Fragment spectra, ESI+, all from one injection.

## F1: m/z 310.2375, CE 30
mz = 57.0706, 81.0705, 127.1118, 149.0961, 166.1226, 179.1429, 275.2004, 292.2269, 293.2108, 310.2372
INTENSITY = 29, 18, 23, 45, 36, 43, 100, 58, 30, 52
ann = C4H9+, C6H9+, C8H15O+ (C10H17NO2 lost), C10H13O+ (C8H19NO2 lost), C10H16NO+ (C8H16O2 lost), C12H19O+ (C6H13NO2 lost), C18H27O2+ (H2O + NH3 lost), -, -, C18H32NO3+ precursor
Interpretation: Composition C18H32NO3+; not identified further.

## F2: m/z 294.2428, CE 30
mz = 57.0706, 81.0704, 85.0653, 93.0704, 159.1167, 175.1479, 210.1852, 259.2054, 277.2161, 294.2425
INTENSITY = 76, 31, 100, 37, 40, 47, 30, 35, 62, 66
ann = C4H9+, C6H9+, C5H9O+, C7H9+, C12H15+ (C6H17NO2 lost), C13H19+ (C5H13NO2 lost), C13H24NO+ (C5H8O lost), -, C18H29O2+ (NH3 lost), C18H32NO2+ precursor
Interpretation: Composition C18H32NO2+; not identified further.

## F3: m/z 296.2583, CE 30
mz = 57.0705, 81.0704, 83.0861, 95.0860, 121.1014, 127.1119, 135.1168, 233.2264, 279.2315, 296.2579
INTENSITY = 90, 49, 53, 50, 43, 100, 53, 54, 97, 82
ann = C4H9+, C6H9+, C6H11+, C7H11+, C9H13+ (C9H21NO2 lost), C8H15O+ (C10H19NO lost), C10H15+ (C8H19NO2 lost), C17H29+ (CH5NO2 lost), -, C18H34NO2+ precursor
Interpretation: Composition C18H34NO2+; not identified further.

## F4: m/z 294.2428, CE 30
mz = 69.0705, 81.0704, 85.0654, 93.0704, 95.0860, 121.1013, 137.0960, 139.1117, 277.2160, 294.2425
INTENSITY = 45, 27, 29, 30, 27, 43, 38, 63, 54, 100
ann = C5H9+, C6H9+, C5H9O+, C7H9+, C7H11+ (C11H21NO2 lost), C9H13+ (C9H19NO2 lost), C9H13O+ (C9H19NO lost), C9H15O+ (C9H17NO lost), -, C18H32NO2+ precursor
Interpretation: Composition C18H32NO2+; not identified further.

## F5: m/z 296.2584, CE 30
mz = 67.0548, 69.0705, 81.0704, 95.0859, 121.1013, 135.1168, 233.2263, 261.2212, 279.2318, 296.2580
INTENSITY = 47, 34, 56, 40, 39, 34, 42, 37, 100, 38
ann = C5H7+, C5H9+, C6H9+, C7H11+, C9H13+ (C9H21NO2 lost), C10H15+ (C8H19NO2 lost), C17H29+ (CH5NO2 lost), C18H29O+ (H2O + NH3 lost), C18H31O2+ (NH3 lost), C18H34NO2+ precursor
Interpretation: Composition C18H34NO2+; not identified further.

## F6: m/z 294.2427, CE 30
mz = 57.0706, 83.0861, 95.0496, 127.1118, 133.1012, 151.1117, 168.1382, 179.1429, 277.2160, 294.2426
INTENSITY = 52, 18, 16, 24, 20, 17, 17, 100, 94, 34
ann = C4H9+, C6H11+, C6H7O+ (C12H25NO lost), C8H15O+ (C10H17NO lost), C10H13+ (C8H19NO2 lost), C10H15O+ (C8H17NO lost), C10H18NO+ (C8H14O lost), C12H19O+ (C6H13NO lost), -, C18H32NO2+ precursor
Interpretation: Composition C18H32NO2+; not identified further.

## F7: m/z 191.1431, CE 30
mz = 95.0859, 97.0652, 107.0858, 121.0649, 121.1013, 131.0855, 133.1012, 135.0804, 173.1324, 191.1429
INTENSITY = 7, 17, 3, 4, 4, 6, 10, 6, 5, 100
ann = C7H11+ (C6H8O lost), C6H9O+ (C7H10 lost), C8H11+ (C5H8O lost), C8H9O+ (C5H10 lost), C9H13+ (C4H6O lost), C10H11+ (C3H8O lost), C10H13+ (C3H6O lost), C9H11O+ (C4H8 lost), C13H17+ (H2O lost), C13H19O+ precursor
Interpretation: Composition C13H19O+; not identified further.

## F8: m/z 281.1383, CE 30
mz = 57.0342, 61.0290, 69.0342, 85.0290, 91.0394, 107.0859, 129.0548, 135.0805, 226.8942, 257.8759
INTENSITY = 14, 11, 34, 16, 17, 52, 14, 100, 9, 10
ann = C3H5O+, C2H5O2+, C4H5O+, C4H5O2+ (C11H16O3 lost), C3H7O3+ (C12H14O2 lost), C8H11+ (C7H10O5 lost), C6H9O3+ (C9H12O2 lost), C9H11O+ (C6H10O4 lost), -, -
Interpretation: Composition C15H21O5+; not identified further.
Structure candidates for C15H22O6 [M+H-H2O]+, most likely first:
  Cc1ccc(C2OC(CO)C(O)C(C(O)CO)O2)cc1C 27%
  Cc1ccc(C2OCC(O)C(C(O)C(O)CO)O2)cc1C 9%
  Cc1ccc(C2OCC(O)C(C(O)C(O)CO)O2)c(C)c1 7%
  other 57%

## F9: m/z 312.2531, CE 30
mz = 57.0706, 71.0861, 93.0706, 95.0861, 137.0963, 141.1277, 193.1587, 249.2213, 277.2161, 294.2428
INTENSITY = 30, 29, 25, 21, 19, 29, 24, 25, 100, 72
ann = C4H9+, C5H11+, C7H9+, C7H11+, C9H13O+ (C9H21NO2 lost), C9H17O+ (C9H17NO2 lost), C13H21O+ (C5H13NO2 lost), C17H29O+ (CH5NO2 lost), C18H29O2+ (H2O + NH3 lost), C18H32NO2+ (H2O lost)
Interpretation: Composition C18H34NO3+; not identified further.

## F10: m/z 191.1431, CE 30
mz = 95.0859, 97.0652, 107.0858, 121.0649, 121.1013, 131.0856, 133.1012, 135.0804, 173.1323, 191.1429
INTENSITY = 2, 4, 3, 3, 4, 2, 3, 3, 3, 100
ann = C7H11+ (C6H8O lost), C6H9O+ (C7H10 lost), C8H11+ (C5H8O lost), C8H9O+ (C5H10 lost), C9H13+ (C4H6O lost), C10H11+ (C3H8O lost), C10H13+ (C3H6O lost), C9H11O+ (C4H8 lost), C13H17+ (H2O lost), C13H19O+ precursor
Interpretation: Composition C13H19O+; not identified further.

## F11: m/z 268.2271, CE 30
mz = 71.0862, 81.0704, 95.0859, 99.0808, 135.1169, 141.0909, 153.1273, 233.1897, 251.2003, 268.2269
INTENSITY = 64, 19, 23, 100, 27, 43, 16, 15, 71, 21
ann = C5H11+ (C11H19NO2 lost), C6H9+ (C10H21NO2 lost), C7H11+ (C9H19NO2 lost), C6H11O+ (C10H19NO lost), C10H15+ (C6H15NO2 lost), C8H13O2+ (C8H17N lost), C10H17O+ (C6H13NO lost), C16H25O+ (H2O + NH3 lost), C16H27O2+ (NH3 lost), C16H30NO2+ precursor
Interpretation: Composition C16H30NO2+; not identified further.

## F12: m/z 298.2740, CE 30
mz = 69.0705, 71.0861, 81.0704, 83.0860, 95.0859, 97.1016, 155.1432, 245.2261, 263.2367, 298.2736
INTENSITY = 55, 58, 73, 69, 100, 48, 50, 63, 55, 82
ann = C5H9+, C5H11+, C6H9+, C6H11+, C7H11+, C7H13+, C10H19O+ (C8H17NO lost), -, -, C18H36NO2+ precursor
Interpretation: Composition C18H36NO2+; not identified further.

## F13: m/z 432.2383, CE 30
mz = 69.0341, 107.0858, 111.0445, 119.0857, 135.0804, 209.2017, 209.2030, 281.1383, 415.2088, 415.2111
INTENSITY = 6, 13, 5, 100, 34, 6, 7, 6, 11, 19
ann = C4H5O+, C8H11+, C6H7O2+, C9H11+, C9H11O+, -, -, C15H21O5+ (C9H13NO lost), -, -
Interpretation: Composition C24H34NO6+; not identified further.

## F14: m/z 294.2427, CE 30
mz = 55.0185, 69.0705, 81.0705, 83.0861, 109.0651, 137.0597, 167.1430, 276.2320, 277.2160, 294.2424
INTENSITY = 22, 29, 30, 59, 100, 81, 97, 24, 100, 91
ann = C3H3O+, C5H9+, C6H9+, C6H11+, C7H9O+ (C11H23NO lost), C8H9O2+ (C10H23N lost), C11H19O+ (C7H13NO lost), -, -, C18H32NO2+ precursor
Interpretation: Composition C18H32NO2+; not identified further.

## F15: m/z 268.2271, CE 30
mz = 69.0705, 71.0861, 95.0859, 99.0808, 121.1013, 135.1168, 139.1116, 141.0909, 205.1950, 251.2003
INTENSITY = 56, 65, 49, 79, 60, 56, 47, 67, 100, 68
ann = C5H9+ (C11H21NO2 lost), C5H11+ (C11H19NO2 lost), C7H11+ (C9H19NO2 lost), C6H11O+ (C10H19NO lost), C9H13+ (C7H17NO2 lost), C10H15+ (C6H15NO2 lost), C9H15O+ (C7H15NO lost), C8H13O2+ (C8H17N lost), C15H25+ (CH5NO2 lost), -
Interpretation: Composition C16H30NO2+; not identified further.

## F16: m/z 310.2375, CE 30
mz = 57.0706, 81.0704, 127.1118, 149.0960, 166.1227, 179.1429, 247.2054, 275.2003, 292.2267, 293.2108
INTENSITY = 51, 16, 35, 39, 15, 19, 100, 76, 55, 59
ann = C4H9+, C6H9+, C8H15O+ (C10H17NO2 lost), C10H13O+ (C8H19NO2 lost), C10H16NO+ (C8H16O2 lost), C12H19O+ (C6H13NO2 lost), C17H27O+ (CH5NO2 lost), -, -, -
Interpretation: Composition C18H32NO3+; not identified further.

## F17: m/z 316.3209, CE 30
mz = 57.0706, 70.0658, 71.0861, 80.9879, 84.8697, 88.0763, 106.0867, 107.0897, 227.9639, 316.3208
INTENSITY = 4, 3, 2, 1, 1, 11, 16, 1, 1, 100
ann = C4H9+, -, C5H11+, -, -, -, -, -, -, C19H42NO2+ precursor
Interpretation: Composition C19H42NO2+; not identified further.

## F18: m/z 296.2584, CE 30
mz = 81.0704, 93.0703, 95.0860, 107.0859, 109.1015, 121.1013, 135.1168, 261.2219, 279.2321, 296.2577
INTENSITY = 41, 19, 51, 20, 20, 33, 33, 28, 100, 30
ann = C6H9+, C7H9+, C7H11+, C8H11+ (C10H23NO2 lost), C8H13+ (C10H21NO2 lost), C9H13+ (C9H21NO2 lost), C10H15+ (C8H19NO2 lost), C18H29O+ (H2O + NH3 lost), C18H31O2+ (NH3 lost), C18H34NO2+ precursor
Interpretation: Composition C18H34NO2+; not identified further.

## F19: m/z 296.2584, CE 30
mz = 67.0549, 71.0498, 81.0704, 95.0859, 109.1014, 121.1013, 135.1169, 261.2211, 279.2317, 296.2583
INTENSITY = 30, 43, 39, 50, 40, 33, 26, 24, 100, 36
ann = C5H7+, C4H7O+, C6H9+, C7H11+, C8H13+ (C10H21NO2 lost), C9H13+ (C9H21NO2 lost), C10H15+ (C8H19NO2 lost), C18H29O+ (H2O + NH3 lost), C18H31O2+ (NH3 lost), C18H34NO2+ precursor
Interpretation: Composition C18H34NO2+; not identified further.

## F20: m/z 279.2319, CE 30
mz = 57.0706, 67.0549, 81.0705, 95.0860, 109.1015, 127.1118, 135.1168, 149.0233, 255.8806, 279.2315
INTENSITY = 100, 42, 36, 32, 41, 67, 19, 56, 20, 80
ann = C4H9+, C5H7+, C6H9+ (C12H22O2 lost), C7H11+ (C11H20O2 lost), C8H13+ (C10H18O2 lost), C8H15O+ (C10H16O lost), C10H15+ (C8H16O2 lost), -, -, C18H31O2+ precursor
Interpretation: Composition C18H31O2+; not identified further.

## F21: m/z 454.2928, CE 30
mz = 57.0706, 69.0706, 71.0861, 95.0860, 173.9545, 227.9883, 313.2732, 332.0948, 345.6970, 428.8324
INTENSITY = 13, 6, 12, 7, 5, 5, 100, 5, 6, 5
ann = C4H9+, C5H9+, C5H11+, C7H11+, -, -, -, -, -, -
Interpretation: Level 3: LPE 16:0 | C21H44NO7P | [M+H]+. Branching and the place of the chain on the backbone are not determined.

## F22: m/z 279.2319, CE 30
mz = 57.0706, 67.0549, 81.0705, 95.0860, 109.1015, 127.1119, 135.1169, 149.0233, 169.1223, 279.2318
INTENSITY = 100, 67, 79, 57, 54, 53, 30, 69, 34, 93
ann = C4H9+, C5H7+, C6H9+ (C12H22O2 lost), C7H11+ (C11H20O2 lost), C8H13+ (C10H18O2 lost), C8H15O+ (C10H16O lost), C10H15+ (C8H16O2 lost), -, C10H17O2+ (C8H14 lost), C18H31O2+ precursor
Interpretation: Composition C18H31O2+; not identified further. Likely class: Fatty Acyls.

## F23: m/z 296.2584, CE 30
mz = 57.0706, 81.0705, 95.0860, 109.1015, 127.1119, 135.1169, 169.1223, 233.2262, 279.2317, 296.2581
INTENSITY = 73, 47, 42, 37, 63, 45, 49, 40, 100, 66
ann = C4H9+, C6H9+, C7H11+, C8H13+ (C10H21NO2 lost), C8H15O+ (C10H19NO lost), C10H15+ (C8H19NO2 lost), C10H17O2+ (C8H17N lost), C17H29+ (CH5NO2 lost), C18H31O2+ (NH3 lost), C18H34NO2+ precursor
Interpretation: Composition C18H34NO2+; not identified further.

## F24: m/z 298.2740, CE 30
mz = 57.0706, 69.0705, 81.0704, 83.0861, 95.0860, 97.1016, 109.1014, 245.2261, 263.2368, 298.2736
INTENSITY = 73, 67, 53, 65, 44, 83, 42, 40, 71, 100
ann = C4H9+, C5H9+, C6H9+, C6H11+, C7H11+, C7H13+, C8H13+ (C10H23NO2 lost), -, C18H31O+ (H2O + NH3 lost), C18H36NO2+ precursor
Interpretation: Composition C18H36NO2+; not identified further.

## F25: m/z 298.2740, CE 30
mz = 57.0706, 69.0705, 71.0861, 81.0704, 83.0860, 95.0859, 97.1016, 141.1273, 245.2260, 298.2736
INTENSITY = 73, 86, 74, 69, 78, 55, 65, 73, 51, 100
ann = C4H9+, C5H9+, C5H11+, C6H9+, C6H11+, C7H11+, C7H13+, C9H17O+ (C9H19NO lost), -, C18H36NO2+ precursor
Interpretation: Composition C18H36NO2+; not identified further. Likely class: Fatty Acyls.

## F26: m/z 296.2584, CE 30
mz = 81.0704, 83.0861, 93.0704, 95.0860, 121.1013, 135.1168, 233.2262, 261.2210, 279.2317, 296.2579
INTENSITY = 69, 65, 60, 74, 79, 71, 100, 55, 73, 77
ann = C6H9+, C6H11+, C7H9+, C7H11+, C9H13+ (C9H21NO2 lost), C10H15+ (C8H19NO2 lost), C17H29+ (CH5NO2 lost), -, -, C18H34NO2+ precursor
Interpretation: Composition C18H34NO2+; not identified further.

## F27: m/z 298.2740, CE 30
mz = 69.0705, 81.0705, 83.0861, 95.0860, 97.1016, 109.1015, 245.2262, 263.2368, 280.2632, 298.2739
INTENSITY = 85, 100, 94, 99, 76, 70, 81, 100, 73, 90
ann = C5H9+, C6H9+, C6H11+, C7H11+, C7H13+, C8H13+ (C10H23NO2 lost), C18H29+ (2 H2O + NH3 lost), C18H31O+ (H2O + NH3 lost), -, C18H36NO2+ precursor
Interpretation: Composition C18H36NO2+; not identified further. Likely class: Fatty Acyls.

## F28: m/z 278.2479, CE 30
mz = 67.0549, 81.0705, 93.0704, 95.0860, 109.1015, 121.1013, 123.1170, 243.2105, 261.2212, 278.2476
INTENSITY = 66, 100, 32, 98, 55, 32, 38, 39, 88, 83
ann = C5H7+, C6H9+ (C12H23NO lost), C7H9+ (C11H23NO lost), C7H11+ (C11H21NO lost), C8H13+ (C10H19NO lost), C9H13+ (C9H19NO lost), C9H15+ (C9H17NO lost), C18H27+ (H2O + NH3 lost), C18H29O+ (NH3 lost), C18H32NO+ precursor
Interpretation: Composition C18H32NO+; not identified further.

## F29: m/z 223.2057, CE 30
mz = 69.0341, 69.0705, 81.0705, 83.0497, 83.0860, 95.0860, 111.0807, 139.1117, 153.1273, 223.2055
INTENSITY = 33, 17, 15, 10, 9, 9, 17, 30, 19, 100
ann = C4H5O+ (C11H22 lost), C5H9+ (C10H18O lost), C6H9+ (C9H18O lost), C5H7O+ (C10H20 lost), C6H11+ (C9H16O lost), C7H11+ (C8H16O lost), C7H11O+ (C8H16 lost), C9H15O+ (C6H12 lost), C10H17O+ (C5H10 lost), C15H27O+ precursor
Interpretation: Composition C15H27O+; not identified further.

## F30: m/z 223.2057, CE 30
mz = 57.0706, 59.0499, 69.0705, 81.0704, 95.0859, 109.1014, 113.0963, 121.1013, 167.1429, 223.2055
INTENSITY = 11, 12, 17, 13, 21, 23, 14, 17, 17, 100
ann = C4H9+ (C11H18O lost), C3H7O+ (C12H20 lost), C5H9+ (C10H18O lost), C6H9+ (C9H18O lost), C7H11+ (C8H16O lost), C8H13+ (C7H14O lost), C7H13O+ (C8H14 lost), C9H13+ (C6H14O lost), C11H19O+ (C4H8 lost), C15H27O+ precursor
Interpretation: Composition C15H27O+; not identified further.
